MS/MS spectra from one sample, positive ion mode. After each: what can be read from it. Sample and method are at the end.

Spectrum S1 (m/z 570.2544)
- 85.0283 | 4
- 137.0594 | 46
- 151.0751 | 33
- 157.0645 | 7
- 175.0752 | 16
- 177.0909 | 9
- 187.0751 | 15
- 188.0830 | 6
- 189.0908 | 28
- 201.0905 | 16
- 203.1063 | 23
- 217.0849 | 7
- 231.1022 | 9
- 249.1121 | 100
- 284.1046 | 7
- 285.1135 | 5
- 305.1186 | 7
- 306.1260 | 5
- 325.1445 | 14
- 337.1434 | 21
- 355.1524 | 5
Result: C27H40NO12+; most likely C27H36O12 as [M+NH4]+. No structure assigned. (p = 1.00). Retention 4.0 min.
Assigned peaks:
- m/z 306.1260 C23H16N+
- m/z 249.1121 C14H17O4+
- m/z 217.0849 C13H13O3+
- m/z 203.1063 C13H15O2+
- m/z 201.0905 C13H13O2+
- m/z 189.0908 C12H13O2+
- m/z 187.0751 C12H11O2+
- m/z 177.0909 C11H13O2+
- m/z 175.0752 C11H11O2+
- m/z 157.0645 C11H9O+
- m/z 151.0751 C9H11O2+
- m/z 137.0594 C8H9O2+
- m/z 85.0283 C4H5O2+

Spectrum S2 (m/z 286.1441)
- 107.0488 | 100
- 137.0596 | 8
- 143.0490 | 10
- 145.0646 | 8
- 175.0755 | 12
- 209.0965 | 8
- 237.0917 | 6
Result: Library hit: Coclaurine; C17H19NO3; [M+H]+; COc1cc2c(cc1O)C(Cc1ccc(O)cc1)NCC2. Retention 3.7 min.
Assigned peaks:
- m/z 175.0755 C11H11O2+
- m/z 145.0646 C10H9O+
- m/z 143.0490 C10H7O+
- m/z 137.0596 C8H9O2+
- m/z 107.0488 C7H7O+ hydroxybenzyl

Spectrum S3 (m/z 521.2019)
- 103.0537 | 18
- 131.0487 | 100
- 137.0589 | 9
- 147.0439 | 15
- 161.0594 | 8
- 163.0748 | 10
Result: The ion is C26H33O11+. (p = 1.00). Retention 3.8 min.
Assigned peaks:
- m/z 163.0748 C10H11O2+
- m/z 161.0594 C10H9O2+
- m/z 147.0439 C9H7O2+
- m/z 137.0589 C8H9O2+
- m/z 131.0487 C9H7O+
- m/z 103.0537 C8H7+

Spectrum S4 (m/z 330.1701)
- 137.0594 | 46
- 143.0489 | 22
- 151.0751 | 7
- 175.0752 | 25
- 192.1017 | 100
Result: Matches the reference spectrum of Reticuline. Formula C19H23NO4, ion [M+H]+, structure COc1ccc(CC2c3cc(O)c(OC)cc3CCN2C)cc1O. Retention 4.1 min.
Assigned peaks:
- m/z 192.1017 C11H14NO2+ (piece *C1c2cc(O)c(OC)cc2CCN1C)
- m/z 175.0752 C11H11O2+
- m/z 151.0751 C9H11O2+
- m/z 143.0489 C10H7O+
- m/z 137.0594 C8H9O2+ (piece *Cc1ccc(OC)c(O)c1)

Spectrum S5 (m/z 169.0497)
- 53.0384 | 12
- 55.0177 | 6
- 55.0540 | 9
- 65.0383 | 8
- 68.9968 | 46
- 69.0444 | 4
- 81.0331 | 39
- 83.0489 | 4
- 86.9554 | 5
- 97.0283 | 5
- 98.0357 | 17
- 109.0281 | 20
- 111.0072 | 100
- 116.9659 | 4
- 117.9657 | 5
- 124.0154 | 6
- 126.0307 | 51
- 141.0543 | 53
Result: The ion is C8H9O4+. (p = 1.00). Retention 3.7 min.
Assigned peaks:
- m/z 141.0543 C7H9O3+ (loss of CO)
- m/z 126.0307 C6H6O3+•
- m/z 111.0072 C5H3O3+ (loss of C3H6O)
- m/z 109.0281 C6H5O2+ (loss of C2H4O2)
- m/z 97.0283 C5H5O2+ (loss of C3H4O2)
- m/z 83.0489 C5H7O+ (loss of C3H2O3)
- m/z 81.0331 C5H5O+ (loss of C3H4O3)
- m/z 68.9968 C3HO2+
- m/z 65.0383 C5H5+
- m/z 55.0540 C4H7+
- m/z 55.0177 C3H3O+
- m/z 53.0384 C4H5+

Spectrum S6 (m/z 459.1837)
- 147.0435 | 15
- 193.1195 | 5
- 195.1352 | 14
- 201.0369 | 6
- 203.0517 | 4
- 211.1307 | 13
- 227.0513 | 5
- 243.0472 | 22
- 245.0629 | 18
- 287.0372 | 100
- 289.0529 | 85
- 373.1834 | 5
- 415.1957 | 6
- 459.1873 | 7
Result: C19H32NaO11+; most likely C19H32O11 as [M+Na]+. No structure assigned. (p = 0.97). Retention 3.9 min.
Assigned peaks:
- m/z 459.1873 precursor
- m/z 373.1834 C16H30NaO8+ (loss of C3H2O3)
- m/z 289.0529 C9H14NaO9+
- m/z 287.0372 C9H12NaO9+
- m/z 245.0629 C8H14NaO7+
- m/z 243.0472 C8H12NaO7+
- m/z 227.0513 C8H12NaO6+
- m/z 211.1307 C10H20NaO3+
- m/z 203.0517 C6H12NaO6+
- m/z 201.0369 C6H10NaO6+
- m/z 195.1352 C10H20NaO2+
- m/z 193.1195 C10H18NaO2+
- m/z 147.0435 C9H7O2+

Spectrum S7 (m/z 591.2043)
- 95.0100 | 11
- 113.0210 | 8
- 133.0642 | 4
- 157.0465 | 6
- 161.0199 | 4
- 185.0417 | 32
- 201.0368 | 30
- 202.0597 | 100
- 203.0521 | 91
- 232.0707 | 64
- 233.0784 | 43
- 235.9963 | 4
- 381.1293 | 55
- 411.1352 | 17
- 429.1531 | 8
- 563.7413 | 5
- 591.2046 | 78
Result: C27H36NaO13+; most likely C27H36O13 as [M+Na]+. No structure assigned. (p = 0.84). Retention 4.1 min.
Assigned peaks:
- m/z 591.2046 precursor
- m/z 429.1531 C23H25O8+
- m/z 381.1293 C20H22NaO6+
- m/z 233.0784 C11H14NaO4+
- m/z 232.0707 C11H13NaO4+•
- m/z 203.0521 C6H12NaO6+
- m/z 202.0597 C10H11NaO3+•
- m/z 201.0368 C6H10NaO6+
- m/z 185.0417 C6H10NaO5+
- m/z 161.0199 C7H6NaO3+
- m/z 157.0465 C5H10NaO4+
- m/z 133.0642 C9H9O+
- m/z 113.0210 C3H6NaO3+
- m/z 95.0100 C3H4NaO2+
Structure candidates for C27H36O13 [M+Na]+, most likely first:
- 0.45 COc1cc(C=CCO)ccc1OC(CO)C(OC1OC(CO)C(O)C(O)C1O)c1cc(OC)c(O)c(OC)c1
- 0.22 Guaiacylglycerol beta-sinapyl ether 7-O-glucoside, COc1cc(C(OC2OC(CO)C(O)C(O)C2O)C(CO)Oc2c(OC)cc(C=CCO)cc2OC)ccc1O
- 0.33 something else

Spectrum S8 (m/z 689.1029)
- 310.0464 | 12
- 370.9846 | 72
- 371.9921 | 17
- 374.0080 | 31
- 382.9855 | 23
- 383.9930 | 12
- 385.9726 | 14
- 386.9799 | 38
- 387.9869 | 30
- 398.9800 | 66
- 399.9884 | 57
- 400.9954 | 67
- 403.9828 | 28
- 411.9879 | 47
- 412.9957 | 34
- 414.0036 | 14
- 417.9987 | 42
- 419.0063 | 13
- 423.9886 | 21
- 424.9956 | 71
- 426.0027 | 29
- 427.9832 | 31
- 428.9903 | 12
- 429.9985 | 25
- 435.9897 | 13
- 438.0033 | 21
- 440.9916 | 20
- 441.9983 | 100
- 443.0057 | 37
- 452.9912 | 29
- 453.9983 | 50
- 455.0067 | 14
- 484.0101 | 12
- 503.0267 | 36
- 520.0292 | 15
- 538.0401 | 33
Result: Not annotated. Retention 4.2 min.

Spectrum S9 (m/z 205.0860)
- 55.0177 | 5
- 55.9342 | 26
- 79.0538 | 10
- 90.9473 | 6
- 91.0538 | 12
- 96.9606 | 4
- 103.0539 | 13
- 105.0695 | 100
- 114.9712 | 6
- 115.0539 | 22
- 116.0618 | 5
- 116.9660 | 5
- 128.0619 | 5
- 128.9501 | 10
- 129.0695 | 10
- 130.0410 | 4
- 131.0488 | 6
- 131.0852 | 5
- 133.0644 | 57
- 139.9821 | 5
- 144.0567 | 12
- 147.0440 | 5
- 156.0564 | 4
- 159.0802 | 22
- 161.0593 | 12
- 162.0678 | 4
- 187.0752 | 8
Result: The ion is C12H13O3+. (p = 1.00). Retention 3.9 min.
Assigned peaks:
- m/z 187.0752 C12H11O2+ (loss of H2O)
- m/z 161.0593 C10H9O2+ (loss of C2H4O)
- m/z 159.0802 C11H11O+ (loss of CH2O2)
- m/z 147.0440 C9H7O2+ (loss of C3H6O)
- m/z 144.0567 C10H8O+•
- m/z 133.0644 C9H9O+ (loss of C3H4O2)
- m/z 131.0852 C10H11+ (loss of C2H2O3)
- m/z 131.0488 C9H7O+ (loss of C3H6O2)
- m/z 129.0695 C10H9+ (loss of C2H4O3)
- m/z 115.0539 C9H7+ (loss of C3H6O3)
- m/z 105.0695 C8H9+
- m/z 103.0539 C8H7+
- m/z 91.0538 C7H7+
- m/z 79.0538 C6H7+
- m/z 55.0177 C3H3O+

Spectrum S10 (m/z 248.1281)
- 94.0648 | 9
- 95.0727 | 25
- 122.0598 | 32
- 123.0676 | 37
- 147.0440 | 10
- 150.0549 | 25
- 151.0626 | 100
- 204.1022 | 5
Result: C14H18NO3+; most likely C14H17NO3 as [M+H]+. No structure assigned. (p = 0.86). Retention 3.7 min.
Assigned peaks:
- m/z 204.1022 C12H14NO2+ (loss of C2H4O)
- m/z 151.0626 C8H9NO2+•
- m/z 150.0549 C8H8NO2+ (loss of C6H10O)
- m/z 147.0440 C9H7O2+
- m/z 123.0676 C7H9NO+•
- m/z 122.0598 C7H8NO+
- m/z 94.0648 C6H8N+
Structure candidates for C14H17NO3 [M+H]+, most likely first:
- 0.28 Cc1ncc2c(c1O)C(C1CCCCC1=O)OC2
- 0.05 C#CCOc1c(C)ncc2c1COC(C)(C)OC2
- 0.67 something else

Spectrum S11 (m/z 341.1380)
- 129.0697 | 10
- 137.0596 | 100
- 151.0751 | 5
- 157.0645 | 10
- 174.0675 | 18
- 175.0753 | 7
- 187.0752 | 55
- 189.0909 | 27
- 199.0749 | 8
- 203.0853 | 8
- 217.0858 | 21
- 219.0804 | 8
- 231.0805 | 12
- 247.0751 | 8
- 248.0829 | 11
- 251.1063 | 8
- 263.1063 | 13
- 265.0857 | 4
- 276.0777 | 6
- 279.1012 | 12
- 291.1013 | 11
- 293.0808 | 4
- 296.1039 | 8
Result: The ion is C20H21O5+. (p = 1.00). Retention 3.7 min.
Assigned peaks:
- m/z 293.0808 C18H13O4+ (loss of C2H8O)
- m/z 291.1013 C19H15O3+ (loss of CH6O2)
- m/z 279.1012 C18H15O3+ (loss of C2H6O2)
- m/z 265.0857 C17H13O3+ (loss of C3H8O2)
- m/z 263.1063 C18H15O2+ (loss of C2H6O3)
- m/z 251.1063 C17H15O2+ (loss of C3H6O3)
- m/z 248.0829 C17H12O2+•
- m/z 247.0751 C17H11O2+ (loss of C3H10O3)
- m/z 231.0805 C17H11O+
- m/z 219.0804 C16H11O+
- m/z 217.0858 C13H13O3+
- m/z 203.0853 C16H11+
- m/z 199.0749 C13H11O2+
- m/z 189.0909 C12H13O2+
- m/z 187.0752 C12H11O2+
- m/z 175.0753 C11H11O2+
- m/z 174.0675 C11H10O2+•
- m/z 157.0645 C11H9O+
- m/z 151.0751 C9H11O2+
- m/z 137.0596 C8H9O2+
- m/z 129.0697 C10H9+

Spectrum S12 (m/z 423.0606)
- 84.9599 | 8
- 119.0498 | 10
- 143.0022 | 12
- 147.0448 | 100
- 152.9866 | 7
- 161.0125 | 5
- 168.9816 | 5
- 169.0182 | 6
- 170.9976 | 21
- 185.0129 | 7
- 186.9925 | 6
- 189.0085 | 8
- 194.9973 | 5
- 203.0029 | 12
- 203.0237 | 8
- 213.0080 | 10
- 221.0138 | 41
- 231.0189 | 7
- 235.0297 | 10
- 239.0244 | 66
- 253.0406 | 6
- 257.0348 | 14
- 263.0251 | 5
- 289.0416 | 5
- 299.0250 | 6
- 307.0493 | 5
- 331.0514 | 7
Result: No annotation. Retention 3.9 min.

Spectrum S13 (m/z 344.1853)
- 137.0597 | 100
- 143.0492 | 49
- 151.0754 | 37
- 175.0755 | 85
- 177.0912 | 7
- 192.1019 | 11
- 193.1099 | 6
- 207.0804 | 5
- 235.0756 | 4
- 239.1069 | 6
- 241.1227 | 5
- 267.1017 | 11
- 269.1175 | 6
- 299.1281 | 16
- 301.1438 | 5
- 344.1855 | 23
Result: [M]+ of C20H26NO4: Tembetarine, COc1ccc(CC2c3cc(O)c(OC)cc3CC[N+]2(C)C)cc1O, or an isomer much like it. (p = 0.91). Retention 3.9 min.
Assigned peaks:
- m/z 344.1855 precursor
- m/z 301.1438 C18H21O4+ (loss of C2H5N)
- m/z 269.1175 C17H17O3+ (loss of C3H9NO)
- m/z 267.1017 C17H15O3+ (loss of C3H11NO)
- m/z 239.1069 C16H15O2+
- m/z 192.1019 C11H14NO2+
- m/z 177.0912 C11H13O2+
- m/z 175.0755 C11H11O2+
- m/z 151.0754 C9H11O2+
- m/z 143.0492 C10H7O+
- m/z 137.0597 C8H9O2+
Structure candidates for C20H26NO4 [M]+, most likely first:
- 0.06 COc1cc(CC2c3cc(O)c(OC)cc3CC[N+]2(C)C)ccc1O
- 0.05 Tembetarine, COc1ccc(CC2c3cc(O)c(OC)cc3CC[N+]2(C)C)cc1O
- 0.04 COc1ccc(CC2c3cc(OC)c(O)cc3CC[N+]2(C)C)cc1O
- 0.85 something else

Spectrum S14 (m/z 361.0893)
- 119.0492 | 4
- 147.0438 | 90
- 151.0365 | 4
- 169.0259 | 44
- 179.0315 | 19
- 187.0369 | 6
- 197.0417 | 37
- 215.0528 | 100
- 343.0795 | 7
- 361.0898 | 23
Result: Putatively 1,3,4-trihydroxy-5-[(E)-3-(4-hydroxyphenyl)prop-2-enoyl]oxycyclohexane-1-carboxylic acid (C16H18O8, [M+Na]+): O=C(C=Cc1ccc(O)cc1)OC1CC(O)(C(=O)O)CC(O)C1O. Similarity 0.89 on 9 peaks. Retention 3.8 min.
Assigned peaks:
- m/z 361.0898 precursor
- m/z 215.0528 C7H12NaO6+
- m/z 197.0417 C7H10NaO5+
- m/z 187.0369 C9H8NaO3+
- m/z 179.0315 C7H8NaO4+
- m/z 169.0259 C9H6NaO2+
- m/z 147.0438 C9H7O2+ coumaroyl acylium
- m/z 119.0492 C8H7O+ (piece *C=Cc1ccc(O)cc1)

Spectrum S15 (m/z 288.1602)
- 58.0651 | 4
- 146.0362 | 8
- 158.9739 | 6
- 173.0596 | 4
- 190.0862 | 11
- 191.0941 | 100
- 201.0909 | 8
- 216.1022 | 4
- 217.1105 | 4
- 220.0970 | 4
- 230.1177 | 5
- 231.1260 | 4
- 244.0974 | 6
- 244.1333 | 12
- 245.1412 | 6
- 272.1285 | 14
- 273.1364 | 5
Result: The ion is C17H22NO3+. (p = 0.98). Retention 3.9 min.
Assigned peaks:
- m/z 244.1333 C15H18NO2+ (loss of C2H4O)
- m/z 230.1177 C14H16NO2+ (loss of C3H6O)
- m/z 220.0970 C12H14NO3+ (loss of C5H8)
- m/z 216.1022 C13H14NO2+ (loss of C4H8O)
- m/z 201.0909 C13H13O2+ (loss of C4H9NO)
- m/z 191.0941 C11H13NO2+•
- m/z 190.0862 C11H12NO2+ (loss of C6H10O)
- m/z 173.0596 C11H9O2+
- m/z 58.0651 C3H8N+

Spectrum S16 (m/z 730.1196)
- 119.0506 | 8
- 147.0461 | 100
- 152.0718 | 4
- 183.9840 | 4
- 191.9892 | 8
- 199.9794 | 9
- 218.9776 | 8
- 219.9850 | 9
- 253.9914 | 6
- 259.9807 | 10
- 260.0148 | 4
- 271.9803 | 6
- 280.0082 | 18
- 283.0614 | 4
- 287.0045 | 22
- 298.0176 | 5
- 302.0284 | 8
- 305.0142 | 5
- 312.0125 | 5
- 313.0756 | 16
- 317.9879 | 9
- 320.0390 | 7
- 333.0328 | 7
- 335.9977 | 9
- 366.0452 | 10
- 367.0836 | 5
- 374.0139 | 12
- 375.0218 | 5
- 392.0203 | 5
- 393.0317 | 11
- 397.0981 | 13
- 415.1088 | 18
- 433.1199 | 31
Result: Not annotated. Retention 3.8 min.

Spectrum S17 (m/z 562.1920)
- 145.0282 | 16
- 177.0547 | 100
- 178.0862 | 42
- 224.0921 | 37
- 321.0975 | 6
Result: C27H32NO12+; most likely C27H31NO12 as [M+H]+. No structure assigned. (p = 0.98). Retention 3.9 min.
Assigned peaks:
- m/z 178.0862 C10H12NO2+
- m/z 177.0547 C10H9O3+
- m/z 145.0282 C9H5O2+

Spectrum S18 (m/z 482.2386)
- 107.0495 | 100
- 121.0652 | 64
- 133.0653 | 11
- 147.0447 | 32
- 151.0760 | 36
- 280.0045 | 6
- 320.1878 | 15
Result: No annotation. Retention 3.8 min.

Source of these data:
Source: Piper nigrum
Preparation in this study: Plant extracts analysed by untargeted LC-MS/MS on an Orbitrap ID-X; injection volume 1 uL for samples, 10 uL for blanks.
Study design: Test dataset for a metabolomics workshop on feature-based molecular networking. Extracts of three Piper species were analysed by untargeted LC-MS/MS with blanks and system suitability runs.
Method: Orbitrap ID-X, LC-MS/MS
Project: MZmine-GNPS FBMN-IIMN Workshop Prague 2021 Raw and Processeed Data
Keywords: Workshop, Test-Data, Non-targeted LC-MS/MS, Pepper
